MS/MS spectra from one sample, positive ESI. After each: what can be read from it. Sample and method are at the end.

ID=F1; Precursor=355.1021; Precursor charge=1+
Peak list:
79.018 / 10 C5H3O+; 147.044 / 3; 149.060 / 6 C9H9O2+
163.038 / 5 C9H7O3+ (C7H12O6 lost); 165.055 / 12 C9H9O3+ (C7H10O6 lost); 177.054 / 12 C10H9O3+ (C6H10O6 lost)
178.062 / 18 C10H10O3+•; 181.049 / 15 C9H9O4+ (C7H10O5 lost); 187.039 / 3
189.055 / 4 C11H9O3+ (C5H10O6 lost); 193.050 / 3 C10H9O4+ (C6H10O5 lost); 205.049 / 100 C11H9O4+ (C5H10O5 lost)
206.057 / 95 C11H10O4+•; 207.065 / 5 C11H11O4+ (C5H8O5 lost); 217.049 / 16 C12H9O4+ (C4H10O5 lost)
219.065 / 35 C12H11O4+ (C4H8O5 lost); 230.057 / 10; 231.065 / 12 C13H11O4+ (C3H8O5 lost)
235.060 / 50 C12H11O5+ (C4H8O4 lost); 245.081 / 17 C14H13O4+ (C2H6O5 lost); 247.060 / 4 C13H11O5+ (C3H8O4 lost)
259.059 / 5 C14H11O5+ (C2H8O4 lost)
Call: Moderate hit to Isobiflorin, Cc1cc(=O)c2c(O)cc(O)c(C3OC(CO)C(O)C(O)C3O)c2o1; C16H18O9 as [M+H]+. The formula is firmer than the structure. Class: Organooxygen compounds. Elutes at 0.8 min.

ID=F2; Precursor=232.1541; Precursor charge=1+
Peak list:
51.908 / 1; 62.959 / 1; 81.070 / 3
91.055 / 3; 93.070 / 34 C7H9+ (C4H13NO4 lost); 107.086 / 5 C8H11+ (C3H11NO4 lost)
110.096 / 100 C7H12N+ (C4H10O4 lost); 119.085 / 13 C9H11+ (C2H11NO4 lost); 135.080 / 2
144.916 / 1; 146.946 / 7; 147.080 / 6 C10H11O+ (CH11NO3 lost)
152.107 / 2; 167.107 / 2; 204.055 / 2
214.143 / 29 C11H20NO3+ (H2O lost); 221.071 / 2
Call: Ion formula C11H22NO4+; adduct and structure open. Confidence 1.00. Elutes at 0.8 min.

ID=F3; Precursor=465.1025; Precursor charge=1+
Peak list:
53.039 / 11 C4H5+; 61.029 / 17 C2H5O2+; 68.997 / 24 C3HO2+
69.034 / 47 C4H5O+; 81.034 / 22 C5H5O+; 85.028 / 53 C4H5O2+
95.013 / 46; 97.028 / 22 C5H5O2+; 109.029 / 11 C6H5O2+
111.008 / 16 C5H3O3+; 121.028 / 13 C7H5O2+; 137.023 / 39 C7H5O3+
149.023 / 38 C8H5O3+; 153.018 / 100 C7H5O4+; 163.039 / 11 C9H7O3+
165.018 / 11 C8H5O4+; 179.034 / 33; 183.029 / 16 C8H7O5+
201.055 / 16 C12H9O3+; 207.029 / 56 C10H7O5+; 229.050 / 49 C13H9O4+
257.044 / 13 C14H9O5+
Call: Tentative: Hyperoside (C21H20O12, [M+H]+), Oc1ccc(-c2oc3cc(O)cc(O)c3c(=O)c2OC2OC(CO)C(O)C(O)C2O)cc1O, or a close isomer. Belongs to Phenylpropanoids and polyketides > Flavonoids. Elutes at 1.0 min.

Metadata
Preparation in this study: LC-accurate mass MS/MS in positive ESI mode with a PFP column; mixtures of compound standards.
Run type: standard
Material: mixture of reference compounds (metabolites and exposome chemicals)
Method: positive ESI, PFP column
Title: 2022 CASMI Contest - Raw Data
